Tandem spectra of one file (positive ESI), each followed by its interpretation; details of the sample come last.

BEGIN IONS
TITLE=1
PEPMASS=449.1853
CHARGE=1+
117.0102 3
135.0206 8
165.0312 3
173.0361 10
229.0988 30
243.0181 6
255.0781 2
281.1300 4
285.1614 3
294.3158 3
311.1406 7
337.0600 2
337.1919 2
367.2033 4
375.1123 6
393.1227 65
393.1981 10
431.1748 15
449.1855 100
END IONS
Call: Level 4: C20H34O7P2 | [M+H]+. Observed at 24.1 min.
Peak assignments: 135.0206 C4H8O3P+; 165.0312 C5H10O4P+; 173.0361 C7H10O3P+; 229.0988 C11H18O3P+; 243.0181 C6H13O6P2+; 281.1300 C15H22O3P+; 311.1406 C16H24O4P+; 367.2033 C20H32O4P+ (loss of H3O3P); 375.1123 C16H25O6P2+ (loss of C4H10O); 393.1227 C16H27O7P2+ (loss of C4H8); 431.1748 C20H33O6P2+ (loss of H2O); 449.1855 C20H35O7P2+ precursor

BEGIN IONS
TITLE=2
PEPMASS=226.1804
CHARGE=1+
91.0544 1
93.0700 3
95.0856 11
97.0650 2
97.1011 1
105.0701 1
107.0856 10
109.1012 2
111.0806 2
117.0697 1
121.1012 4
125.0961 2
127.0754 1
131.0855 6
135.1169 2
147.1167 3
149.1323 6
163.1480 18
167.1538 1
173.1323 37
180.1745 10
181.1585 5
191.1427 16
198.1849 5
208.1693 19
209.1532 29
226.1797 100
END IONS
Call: Composition C13H24NO2+; not identified further. Confidence 1.00. Observed at 24.4 min.
Peak assignments: 93.0700 C7H9+; 95.0856 C7H11+; 97.0650 C6H9O+; 97.1011 C7H13+; 107.0856 C8H11+; 109.1012 C8H13+; 111.0806 C7H11O+; 121.1012 C9H13+; 125.0961 C8H13O+; 131.0855 C10H11+ (loss of C3H13NO2); 135.1169 C10H15+ (loss of C3H9NO2); 147.1167 C11H15+ (loss of C2H9NO2); 149.1323 C11H17+ (loss of C2H7NO2); 163.1480 C12H19+ (loss of CH5NO2); 173.1323 C13H17+ (loss of 2 H2O + NH3); 180.1745 C12H22N+ (loss of CH2O2); 181.1585 C12H21O+ (loss of CH3NO); 191.1427 C13H19O+ (loss of H2O + NH3); 198.1849 C12H24NO+ (loss of CO); 208.1693 C13H22NO+ (loss of H2O); 209.1532 C13H21O2+ (loss of NH3); 226.1797 C13H24NO2+ precursor

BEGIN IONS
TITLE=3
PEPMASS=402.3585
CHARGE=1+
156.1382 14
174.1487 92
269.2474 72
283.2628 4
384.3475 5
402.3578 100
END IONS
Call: Likely formula C23H47NO4 ([M+H]+, ion C23H48NO4+). Confidence 0.98. Observed at 24.9 min.
Peak assignments: 156.1382 C9H18NO+; 174.1487 C9H20NO2+; 269.2474 C17H33O2+; 384.3475 C23H46NO3+ (loss of H2O); 402.3578 C23H48NO4+ precursor

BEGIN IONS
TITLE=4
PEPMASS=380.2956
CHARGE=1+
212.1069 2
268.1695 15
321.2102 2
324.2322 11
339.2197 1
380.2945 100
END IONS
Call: Likely formula C26H37NO ([M+H]+, ion C26H38NO+). Confidence 0.92. Observed at 25.0 min.
Candidates for C26H37NO [M+H]+, with the chance of each: 2-phenyl-N-(2,4,6-tritert-butylphenyl)acetamide, CC(C)(C)c1cc(C(C)(C)C)c(NC(=O)Cc2ccccc2)c(C(C)(C)C)c1 22%; Cc1ccc(C(=O)Nc2c(C(C)(C)C)cc(C(C)(C)C)cc2C(C)(C)C)cc1 (in silico) 4%; something else 74%
Peak assignments: 212.1069 C14H14NO+; 268.1695 C18H22NO+; 324.2322 C22H30NO+ (loss of C4H8); 380.2945 C26H38NO+ precursor

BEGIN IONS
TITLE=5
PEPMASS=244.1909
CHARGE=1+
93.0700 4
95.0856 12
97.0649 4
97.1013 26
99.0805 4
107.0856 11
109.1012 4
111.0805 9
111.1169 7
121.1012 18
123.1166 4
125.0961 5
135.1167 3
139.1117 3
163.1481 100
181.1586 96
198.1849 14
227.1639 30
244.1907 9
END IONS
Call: Composition C13H26NO3+; not identified further. Confidence 1.00. Observed at 25.7 min.
Peak assignments: 95.0856 C7H11+; 97.0649 C6H9O+; 97.1013 C7H13+; 107.0856 C8H11+; 109.1012 C8H13+; 111.0805 C7H11O+; 111.1169 C8H15+; 121.1012 C9H13+; 125.0961 C8H13O+; 163.1481 C12H19+ (loss of CH7NO3); 181.1586 C12H21O+ (loss of CH5NO2); 198.1849 C12H24NO+ (loss of CH2O2); 227.1639 C13H23O3+ (loss of NH3); 244.1907 C13H26NO3+ precursor

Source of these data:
Organism: Homo sapiens
MS platform: LTQ Orbitrap Velos
Study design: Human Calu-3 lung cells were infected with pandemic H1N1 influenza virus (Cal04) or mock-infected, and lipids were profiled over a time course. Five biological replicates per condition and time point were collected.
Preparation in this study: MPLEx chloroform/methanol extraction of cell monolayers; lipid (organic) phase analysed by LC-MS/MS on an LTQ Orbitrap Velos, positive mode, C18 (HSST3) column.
Sample metadata: time: 12 h; material: cultured lung cells, lipid extract; strain: Calu-3; method: lipidomics LC-MS/MS, positive mode, C18 column, LTQ Orbitrap Velos; treatment: mock infection; extract: MPLEx chloroform/methanol, organic phase (lipids)
Project: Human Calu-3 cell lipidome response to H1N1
Keywords: omics, lipidomics, H7N9
